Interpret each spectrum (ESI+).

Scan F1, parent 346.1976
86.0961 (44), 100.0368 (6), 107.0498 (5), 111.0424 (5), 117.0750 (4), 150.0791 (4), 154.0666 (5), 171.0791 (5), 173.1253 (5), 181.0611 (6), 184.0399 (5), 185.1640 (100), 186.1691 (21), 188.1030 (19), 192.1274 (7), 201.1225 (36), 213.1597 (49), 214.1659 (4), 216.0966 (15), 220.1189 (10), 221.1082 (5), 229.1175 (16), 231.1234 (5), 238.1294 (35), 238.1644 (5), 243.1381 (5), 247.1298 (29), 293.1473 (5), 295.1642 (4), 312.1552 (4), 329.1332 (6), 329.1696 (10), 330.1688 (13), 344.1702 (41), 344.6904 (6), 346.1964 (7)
Likely formula C15H27N3O6 ([M+H]+, ion C15H28N3O6+). (p = 0.96). RT = 0.7 min.
Annotated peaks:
  346.1964 C15H28N3O6+ (precursor)
  329.1696 C15H25N2O6+ (loss of NH3)
  312.1552 C14H22N3O5+ (loss of CH6O)
  293.1473 C15H21N2O4+ (loss of 2 H2O + NH3)
  247.1298 C13H17N3O2+•
  238.1644 C10H24NO5+
  238.1294 C12H18N2O3+•
  229.1175 C10H17N2O4+
  216.0966 C8H14N3O4+
  213.1597 C11H21N2O2+
  201.1225 C9H17N2O3+
  188.1030 C7H14N3O3+
  185.1640 C10H21N2O+
  181.0611 C8H9N2O3+
  171.0791 C12H11O+
  86.0961 C5H12N+

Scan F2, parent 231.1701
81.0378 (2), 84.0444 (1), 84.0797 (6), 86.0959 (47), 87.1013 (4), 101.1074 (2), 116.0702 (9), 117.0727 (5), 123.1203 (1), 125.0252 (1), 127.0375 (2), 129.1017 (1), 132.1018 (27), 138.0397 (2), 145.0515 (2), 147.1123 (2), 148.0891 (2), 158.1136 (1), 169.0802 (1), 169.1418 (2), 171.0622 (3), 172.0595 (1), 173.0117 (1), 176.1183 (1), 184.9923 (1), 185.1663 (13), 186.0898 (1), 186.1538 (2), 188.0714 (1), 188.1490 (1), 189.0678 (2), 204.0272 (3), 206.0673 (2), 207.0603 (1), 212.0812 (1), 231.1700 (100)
Likely formula C11H22N2O3 ([M+H]+, ion C11H23N2O3+). Likely class: Carboxylic acids and derivatives. (p = 0.96). RT = 0.8 min.
Ranked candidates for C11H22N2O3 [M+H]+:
  0.07 Valylleucine, CC(C)CC(NC(=O)C(N)C(C)C)C(=O)O
  0.07 ValylIsoleucine, CCC(C)C(NC(=O)C(N)C(C)C)C(=O)O
  0.05 Leucylvaline, CC(C)CC(N)C(=O)NC(C(=O)O)C(C)C
  0.03 CCCCNCC(=O)NC(C(=O)O)C(C)C
  0.03 2-(5-aminopentanoylamino)-4-methylpentanoic acid, CC(C)CC(NC(=O)CCCCN)C(=O)O
  0.75 other
Annotated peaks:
  231.1700 C11H23N2O3+ (precursor)
  147.1123 C6H15N2O2+ (loss of C5H8O)
  132.1018 C6H14NO2+ (loss of C5H9NO)
  116.0702 C5H10NO2+
  86.0959 C5H12N+
  84.0797 C5H10N+

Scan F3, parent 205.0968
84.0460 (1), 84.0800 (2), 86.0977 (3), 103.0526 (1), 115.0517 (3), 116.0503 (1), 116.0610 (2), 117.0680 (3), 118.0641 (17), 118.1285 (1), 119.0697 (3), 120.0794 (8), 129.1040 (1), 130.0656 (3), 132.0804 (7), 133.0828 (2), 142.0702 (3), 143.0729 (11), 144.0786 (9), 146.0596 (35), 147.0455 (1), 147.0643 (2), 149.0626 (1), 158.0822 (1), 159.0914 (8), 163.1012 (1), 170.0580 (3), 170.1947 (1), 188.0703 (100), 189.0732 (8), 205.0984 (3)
Putatively Tryptophan (C11H12N2O2, [M+H]+): c1ccc2c(CC(N)C(=O)O)c[nH]c2c1 Alternative with the same formula: O=C(O)CNCc1c[nH]c2ccccc12. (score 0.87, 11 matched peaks). RT = 0.8 min.
Annotated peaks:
  205.0984 C11H13N2O2+ (precursor)
  188.0703 C11H10NO2+ (loss of NH3)
  159.0914 C10H11N2+ (loss of CH2O2)
  146.0596 C9H8NO+ (loss of C2H5NO)
  143.0729 C10H9N+•
  132.0804 C9H10N+ (loss of C2H3NO2)
  130.0656 C9H8N+ (loss of C2H5NO2)
  118.0641 C8H8N+ (loss of C3H5NO2)

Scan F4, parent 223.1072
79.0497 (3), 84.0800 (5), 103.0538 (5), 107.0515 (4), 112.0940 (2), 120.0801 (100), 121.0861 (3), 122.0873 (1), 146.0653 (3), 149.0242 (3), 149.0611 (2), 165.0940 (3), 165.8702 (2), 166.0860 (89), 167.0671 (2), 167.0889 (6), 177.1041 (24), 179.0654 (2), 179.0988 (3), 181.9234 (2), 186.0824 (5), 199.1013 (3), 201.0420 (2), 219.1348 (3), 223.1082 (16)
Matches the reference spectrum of Glycyl-L-phenylalanine. Formula C11H14N2O3, ion [M+H]+, structure NCC(=O)NC(Cc1ccccc1)C(=O)O. No standard was run, so an isomer is possible. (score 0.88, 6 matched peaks). RT = 0.8 min.
Annotated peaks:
  223.1082 C11H15N2O3+ (precursor)
  166.0860 C9H12NO2+ (loss of C2H3NO)
  120.0801 C8H10N+ phenylalanine immonium
  103.0538 C8H7+

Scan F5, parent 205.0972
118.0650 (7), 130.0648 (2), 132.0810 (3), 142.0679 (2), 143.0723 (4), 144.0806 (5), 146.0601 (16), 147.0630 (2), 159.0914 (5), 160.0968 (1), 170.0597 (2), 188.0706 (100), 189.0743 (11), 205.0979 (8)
Neutral formula C11H12N2O2 ([M+H]+); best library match Tryptophan, SMILES NC(Cc1c[nH]c2ccccc12)C(=O)O. Could also be O=C(O)CNCc1c[nH]c2ccccc12. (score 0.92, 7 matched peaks). RT = 0.9 min.
Annotated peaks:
  205.0979 C11H13N2O2+ (precursor)
  188.0706 C11H10NO2+ (loss of NH3)
  170.0597 C11H8NO+ (loss of H2O + NH3)
  159.0914 C10H11N2+ (loss of CH2O2)
  146.0601 C9H8NO+ (loss of C2H5NO)
  144.0806 C10H10N+ (loss of CH3NO2)
  132.0810 C9H10N+ (loss of C2H3NO2)
  118.0650 C8H8N+ (loss of C3H5NO2)

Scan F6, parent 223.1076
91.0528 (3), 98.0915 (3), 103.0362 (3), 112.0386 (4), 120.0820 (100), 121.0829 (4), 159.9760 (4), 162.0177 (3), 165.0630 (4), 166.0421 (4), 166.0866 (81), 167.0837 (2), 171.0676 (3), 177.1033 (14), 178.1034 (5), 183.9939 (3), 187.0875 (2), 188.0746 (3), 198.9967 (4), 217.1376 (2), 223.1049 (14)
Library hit: Glycyl-L-phenylalanine; C11H14N2O3; [M+H]+; NCC(=O)NC(Cc1ccccc1)C(=O)O. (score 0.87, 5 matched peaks). RT = 0.9 min.
Annotated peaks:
  223.1049 C11H15N2O3+ (precursor)
  166.0866 C9H12NO2+ (loss of C2H3NO)

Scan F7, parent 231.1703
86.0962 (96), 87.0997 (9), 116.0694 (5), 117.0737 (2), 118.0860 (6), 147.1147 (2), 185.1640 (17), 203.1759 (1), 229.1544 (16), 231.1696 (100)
Ion formula C11H23N2O3+; adduct and structure open. (p = 1.00). RT = 0.9 min.
Annotated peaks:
  231.1696 C11H23N2O3+ (precursor)
  185.1640 C10H21N2O+ (loss of CH2O2)
  118.0860 C5H12NO2+
  116.0694 C5H10NO2+
  86.0962 C5H12N+

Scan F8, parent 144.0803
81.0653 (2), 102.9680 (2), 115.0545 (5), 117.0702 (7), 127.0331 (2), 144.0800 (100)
Ion formula C10H10N+; adduct and structure open. (p = 0.95). RT = 1.1 min.
Annotated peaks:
  144.0800 C10H10N+ (precursor)
  117.0702 C9H9+ (loss of HCN)
  115.0545 C9H7+ (loss of CH3N)

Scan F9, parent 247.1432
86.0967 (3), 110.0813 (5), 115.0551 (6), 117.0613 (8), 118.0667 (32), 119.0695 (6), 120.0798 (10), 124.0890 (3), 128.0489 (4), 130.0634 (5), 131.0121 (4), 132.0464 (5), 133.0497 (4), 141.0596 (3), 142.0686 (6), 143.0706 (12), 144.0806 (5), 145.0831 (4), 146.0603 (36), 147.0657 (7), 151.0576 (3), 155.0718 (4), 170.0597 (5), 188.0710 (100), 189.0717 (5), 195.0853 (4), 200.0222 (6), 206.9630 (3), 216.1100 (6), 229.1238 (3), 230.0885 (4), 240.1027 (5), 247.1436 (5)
Ion formula C14H19N2O2+; adduct and structure open. (p = 0.99). RT = 1.3 min.
Annotated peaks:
  247.1436 C14H19N2O2+ (precursor)
  188.0710 C11H10NO2+ (loss of C3H9N)
  170.0597 C11H8NO+ (loss of C3H11NO)
  146.0603 C9H8NO+
  144.0806 C10H10N+
  120.0798 C8H10N+

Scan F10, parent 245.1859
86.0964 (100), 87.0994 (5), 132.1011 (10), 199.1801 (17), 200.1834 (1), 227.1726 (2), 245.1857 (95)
Ion formula C12H25N2O3+; adduct and structure open. Likely class: Carboxylic acids and derivatives. May be an in-source fragment. (p = 1.00). RT = 2.1 min.
Annotated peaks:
  245.1857 C12H25N2O3+ (precursor)
  199.1801 C11H23N2O+ (loss of CH2O2)
  132.1011 C6H14NO2+
  86.0964 C5H12N+

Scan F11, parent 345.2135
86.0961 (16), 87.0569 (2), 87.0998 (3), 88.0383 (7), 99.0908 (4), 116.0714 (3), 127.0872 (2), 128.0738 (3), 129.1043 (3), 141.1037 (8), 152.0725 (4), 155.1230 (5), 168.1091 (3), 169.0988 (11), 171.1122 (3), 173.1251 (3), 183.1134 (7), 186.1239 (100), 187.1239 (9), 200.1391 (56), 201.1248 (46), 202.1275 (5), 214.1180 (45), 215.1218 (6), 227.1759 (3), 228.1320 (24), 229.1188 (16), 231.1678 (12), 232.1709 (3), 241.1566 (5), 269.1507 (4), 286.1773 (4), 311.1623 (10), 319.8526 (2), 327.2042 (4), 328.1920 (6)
Likely formula C15H28N4O5 ([M+H]+, ion C15H29N4O5+). (p = 0.97). RT = 2.2 min.
Annotated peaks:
  229.1188 C10H17N2O4+
  214.1180 C9H16N3O3+
  201.1248 C12H15N3+•
  200.1391 C9H18N3O2+
  186.1239 C8H16N3O2+
  88.0383 C3H6NO2+
  86.0961 C5H12N+

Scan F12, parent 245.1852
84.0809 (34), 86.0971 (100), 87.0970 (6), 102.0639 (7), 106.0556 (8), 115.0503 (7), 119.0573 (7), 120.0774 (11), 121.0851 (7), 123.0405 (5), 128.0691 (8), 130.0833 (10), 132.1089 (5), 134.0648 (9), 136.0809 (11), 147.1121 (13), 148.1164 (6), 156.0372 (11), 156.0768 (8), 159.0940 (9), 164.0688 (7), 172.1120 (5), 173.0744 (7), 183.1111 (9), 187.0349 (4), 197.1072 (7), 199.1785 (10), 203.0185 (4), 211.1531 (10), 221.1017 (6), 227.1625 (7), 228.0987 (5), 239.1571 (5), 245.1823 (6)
Likely formula C12H24N2O3 ([M+H]+, ion C12H25N2O3+). (p = 0.90). RT = 2.2 min.
Ranked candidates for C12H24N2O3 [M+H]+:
  0.18 Leucylleucine, CC(C)CC(N)C(=O)NC(CC(C)C)C(=O)O
  0.07 H-Leu-Ile-OH, CCC(C)C(NC(=O)C(N)CC(C)C)C(=O)O
  0.75 other
Annotated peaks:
  245.1823 C12H25N2O3+ (precursor)
  147.1121 C6H15N2O2+ (loss of C6H10O)
  121.0851 C5H13O3+
  115.0503 C4H7N2O2+
  86.0971 C5H12N+
  84.0809 C5H10N+

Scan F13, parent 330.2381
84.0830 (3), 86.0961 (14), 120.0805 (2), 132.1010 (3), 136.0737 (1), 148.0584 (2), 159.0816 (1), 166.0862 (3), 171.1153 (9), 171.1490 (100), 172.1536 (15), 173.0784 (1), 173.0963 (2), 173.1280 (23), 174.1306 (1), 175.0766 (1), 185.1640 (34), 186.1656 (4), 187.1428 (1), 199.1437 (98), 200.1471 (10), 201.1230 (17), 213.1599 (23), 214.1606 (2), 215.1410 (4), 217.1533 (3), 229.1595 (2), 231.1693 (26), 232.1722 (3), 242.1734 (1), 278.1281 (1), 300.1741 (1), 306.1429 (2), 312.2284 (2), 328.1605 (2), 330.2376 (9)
Likely formula C16H31N3O4 ([M+H]+, ion C16H32N3O4+). (p = 0.99). RT = 2.4 min.
Ranked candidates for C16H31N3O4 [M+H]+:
  0.16 Val-Val-Ile, CCC(C)C(NC(=O)C(NC(=O)C(N)C(C)C)C(C)C)C(=O)O
  0.12 Val-Val-Leu, CC(C)CC(NC(=O)C(NC(=O)C(N)C(C)C)C(C)C)C(=O)O
  0.72 other
Annotated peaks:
  330.2376 C16H32N3O4+ (precursor)
  231.1693 C11H23N2O3+ (loss of C5H9NO)
  213.1599 C11H21N2O2+
  201.1230 C9H17N2O3+
  199.1437 C10H19N2O2+
  185.1640 C10H21N2O+
  173.1280 C8H17N2O2+
  171.1490 C9H19N2O+
  171.1153 C13H15+
  86.0961 C5H12N+

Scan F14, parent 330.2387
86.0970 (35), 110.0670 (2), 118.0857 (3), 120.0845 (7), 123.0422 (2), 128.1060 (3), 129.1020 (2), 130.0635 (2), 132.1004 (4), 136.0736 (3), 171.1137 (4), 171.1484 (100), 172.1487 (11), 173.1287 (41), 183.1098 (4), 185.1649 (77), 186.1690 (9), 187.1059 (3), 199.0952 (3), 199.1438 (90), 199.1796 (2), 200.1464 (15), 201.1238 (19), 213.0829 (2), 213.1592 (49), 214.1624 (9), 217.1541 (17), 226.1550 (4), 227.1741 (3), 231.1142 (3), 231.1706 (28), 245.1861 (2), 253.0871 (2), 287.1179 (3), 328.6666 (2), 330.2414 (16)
Likely formula C16H31N3O4 ([M+H]+, ion C16H32N3O4+). (p = 0.98). RT = 2.4 min.
Ranked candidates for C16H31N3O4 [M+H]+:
  0.08 Leu-Val-Val, CC(C)CC(N)C(=O)NC(C(=O)NC(C(=O)O)C(C)C)C(C)C
  0.04 Ile-Val-Val, CCC(C)C(N)C(=O)NC(C(=O)NC(C(=O)O)C(C)C)C(C)C
  0.88 other
Annotated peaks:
  330.2414 C16H32N3O4+ (precursor)
  231.1706 C11H23N2O3+ (loss of C5H9NO)
  217.1541 C10H21N2O3+
  213.1592 C11H21N2O2+
  201.1238 C9H17N2O3+
  199.1438 C10H19N2O2+
  185.1649 C10H21N2O+
  173.1287 C8H17N2O2+
  171.1484 C9H19N2O+
  86.0970 C5H12N+

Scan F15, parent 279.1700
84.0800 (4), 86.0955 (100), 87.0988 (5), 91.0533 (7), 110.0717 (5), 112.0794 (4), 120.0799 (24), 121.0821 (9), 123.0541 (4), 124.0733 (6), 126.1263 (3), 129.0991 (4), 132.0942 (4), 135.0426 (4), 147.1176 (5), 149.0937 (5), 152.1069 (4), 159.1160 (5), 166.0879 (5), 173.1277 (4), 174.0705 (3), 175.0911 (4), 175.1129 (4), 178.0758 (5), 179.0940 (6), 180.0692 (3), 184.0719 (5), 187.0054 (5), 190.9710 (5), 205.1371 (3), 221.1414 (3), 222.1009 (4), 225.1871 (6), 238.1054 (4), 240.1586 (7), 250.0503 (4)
Likely formula C15H22N2O3 ([M+H]+, ion C15H23N2O3+). (p = 0.92). RT = 2.4 min.
Ranked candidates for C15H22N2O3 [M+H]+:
  0.16 H-Leu-Phe-OH, CC(C)CC(N)C(=O)NC(Cc1ccccc1)C(=O)O
  0.05 H-Ile-Phe, CCC(C)C(N)C(=O)NC(Cc1ccccc1)C(=O)O
  0.79 other
Annotated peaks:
  240.1586 C13H22NO3+ (loss of C2HN)
  173.1277 C8H17N2O2+
  159.1160 C12H15+
  152.1069 C9H14NO+
  123.0541 C6H7N2O+
  120.0799 C8H10N+
  91.0533 C7H7+
  86.0955 C5H12N+
  84.0800 C5H10N+

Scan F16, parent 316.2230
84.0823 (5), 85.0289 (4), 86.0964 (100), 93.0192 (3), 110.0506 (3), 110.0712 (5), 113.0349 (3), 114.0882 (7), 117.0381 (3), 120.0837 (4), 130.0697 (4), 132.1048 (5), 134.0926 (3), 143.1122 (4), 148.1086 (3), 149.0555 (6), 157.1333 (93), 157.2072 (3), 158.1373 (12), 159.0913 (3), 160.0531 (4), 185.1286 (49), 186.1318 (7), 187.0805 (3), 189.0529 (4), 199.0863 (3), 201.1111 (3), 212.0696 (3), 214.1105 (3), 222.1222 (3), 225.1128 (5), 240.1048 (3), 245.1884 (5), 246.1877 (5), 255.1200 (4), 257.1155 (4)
Likely formula C15H29N3O4 ([M+H]+, ion C15H30N3O4+). (p = 0.95). RT = 2.4 min.
Ranked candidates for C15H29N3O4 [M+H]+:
  0.08 Ala-Ile-Ile, CCC(C)C(NC(=O)C(NC(=O)C(C)N)C(C)CC)C(=O)O
  0.06 Ala-Ile-Leu, CCC(C)C(NC(=O)C(C)N)C(=O)NC(CC(C)C)C(=O)O
  0.05 Ala-Leu-Ile, CCC(C)C(NC(=O)C(CC(C)C)NC(=O)C(C)N)C(=O)O
  0.03 Ala-Leu-Leu, CC(C)CC(NC(=O)C(CC(C)C)NC(=O)C(C)N)C(=O)O
  0.78 other
Annotated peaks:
  185.1286 C9H17N2O2+
  157.1333 C8H17N2O+
  149.0555 C4H9N2O4+
  110.0712 C5H8N3+
  86.0964 C5H12N+

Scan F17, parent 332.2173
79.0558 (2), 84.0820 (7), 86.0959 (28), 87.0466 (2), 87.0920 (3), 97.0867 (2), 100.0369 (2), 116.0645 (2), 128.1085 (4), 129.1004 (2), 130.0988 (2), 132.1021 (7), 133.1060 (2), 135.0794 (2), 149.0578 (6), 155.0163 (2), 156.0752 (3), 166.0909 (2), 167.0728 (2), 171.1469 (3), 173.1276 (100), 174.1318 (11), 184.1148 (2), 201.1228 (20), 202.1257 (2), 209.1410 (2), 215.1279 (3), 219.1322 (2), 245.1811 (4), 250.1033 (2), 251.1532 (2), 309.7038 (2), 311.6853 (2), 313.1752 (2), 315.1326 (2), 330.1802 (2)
Likely formula C15H29N3O5 ([M+H]+, ion C15H30N3O5+). (p = 0.95). RT = 2.5 min.
Ranked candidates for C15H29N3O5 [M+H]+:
  0.23 Ser-Leu-Leu, CC(C)CC(NC(=O)C(CC(C)C)NC(=O)C(N)CO)C(=O)O
  0.09 Ser-Leu-Ile, CCC(C)C(NC(=O)C(CC(C)C)NC(=O)C(N)CO)C(=O)O
  0.07 Ser-Ile-Leu, CCC(C)C(NC(=O)C(N)CO)C(=O)NC(CC(C)C)C(=O)O
  0.05 Ser-Ile-Ile, CCC(C)C(NC(=O)C(NC(=O)C(N)CO)C(C)CC)C(=O)O
  0.56 other
Annotated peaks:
  201.1228 C9H17N2O3+
  173.1276 C8H17N2O2+
  132.1021 C6H14NO2+
  86.0959 C5H12N+

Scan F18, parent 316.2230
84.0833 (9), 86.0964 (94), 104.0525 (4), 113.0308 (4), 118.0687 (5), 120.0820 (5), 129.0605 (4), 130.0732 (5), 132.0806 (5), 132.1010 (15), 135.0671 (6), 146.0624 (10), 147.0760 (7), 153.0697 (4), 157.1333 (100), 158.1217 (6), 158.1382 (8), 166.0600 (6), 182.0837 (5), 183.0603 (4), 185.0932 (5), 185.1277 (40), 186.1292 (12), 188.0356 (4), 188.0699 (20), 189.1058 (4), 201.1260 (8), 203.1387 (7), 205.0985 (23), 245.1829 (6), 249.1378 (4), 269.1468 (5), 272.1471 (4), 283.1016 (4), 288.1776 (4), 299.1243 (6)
Likely formula C15H29N3O4 ([M+H]+, ion C15H30N3O4+). (p = 0.94). RT = 2.5 min.
Annotated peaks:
  203.1387 C9H19N2O3+
  201.1260 C14H17O+
  185.1277 C9H17N2O2+
  166.0600 C7H8N3O2+
  157.1333 C8H17N2O+
  147.0760 C5H11N2O3+
  132.1010 C6H14NO2+
  132.0806 C9H10N+
  86.0964 C5H12N+

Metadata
Sample origin: Homo sapiens
Mass spectrometer: maXis
Method: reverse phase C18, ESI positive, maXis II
Material: feces
Extract: methanol-water (1:1)
Clinical group: liver cirrhosis
Title: twin study
Repository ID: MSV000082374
